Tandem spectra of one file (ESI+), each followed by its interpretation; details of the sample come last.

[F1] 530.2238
- 167.0706; 1.000 "C9H11O3+"
- 137.0600; 0.922 "C8H9O2+"
- 303.1237; 0.118 "C17H19O5+"
- 315.1214; 0.102
- 513.1006; 0.051
- 195.1942; 0.048
- 117.0122; 0.045
- 104.9749; 0.045
- 180.8666; 0.043
- 85.1083; 0.042
- 129.8663; 0.040
-> Likely formula C24H32O12 ([M+NH4]+, ion C24H36NO12+). (p = 0.98). Observed at 1.0 min.

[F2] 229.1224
- 229.1223; 1.000 "precursor"
- 211.1116; 0.392 "C15H15O+ (H2O lost)"
- 201.1276; 0.332 "C14H17O+ (CO lost)"
- 111.0554; 0.291
- 183.1180; 0.233
- 187.1123; 0.153 "C13H15O+ (C2H2O lost)"
- 196.0896; 0.112
- 159.1173; 0.104 "C12H15+ (C3H2O2 lost)"
- 159.0817; 0.089
- 173.0970; 0.085 "C12H13O+ (C3H4O lost)"
- 131.0863; 0.080 "C10H11+ (C5H6O2 lost)"
- 121.0650; 0.076 "C8H9O+"
- 143.0862; 0.068 "C11H11+ (C4H6O2 lost)"
- 119.0862; 0.067 "C9H11+"
- 145.1019; 0.067 "C11H13+ (C4H4O2 lost)"
- 173.1333; 0.063 "C13H17+ (C2O2 lost)"
- 55.0189; 0.061 "C3H3O+"
- 109.0652; 0.059 "C7H9O+"
- 194.2050; 0.058
- 98.0412; 0.057
- 75.0829; 0.053
- 76.0095; 0.052
-> Ion formula C15H17O2+; adduct and structure open. (p = 1.00). Observed at 1.4 min.

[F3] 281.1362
- 89.0599; 1.000 "C4H9O2+"
- 133.0860; 0.428 "C6H13O3+"
- 177.1124; 0.075 "C8H17O4+"
- 225.1104; 0.037
- 107.0704; 0.025
- 265.1407; 0.017
- 87.0444; 0.017
- 195.1231; 0.017
- 239.1490; 0.016
- 151.0963; 0.011
-> Ion formula C13H22NaO5+; adduct and structure open. Another ion of the same compound would help confirm this. (p = 0.92). Observed at 1.5 min.

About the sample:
Species: Homo sapiens
Acquired on: Q Exactive
Preparation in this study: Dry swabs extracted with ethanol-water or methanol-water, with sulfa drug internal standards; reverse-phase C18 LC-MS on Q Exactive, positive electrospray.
Sample metadata: clinical group: Staphylococcus aureus device infection; method: C18 reverse phase, positive ESI, Q Exactive; time: day 5; material: saliva swab; treatment: bacteriophage therapy with antibiotics; extract: methanol-water (4:1)
Title: Bacteriophage
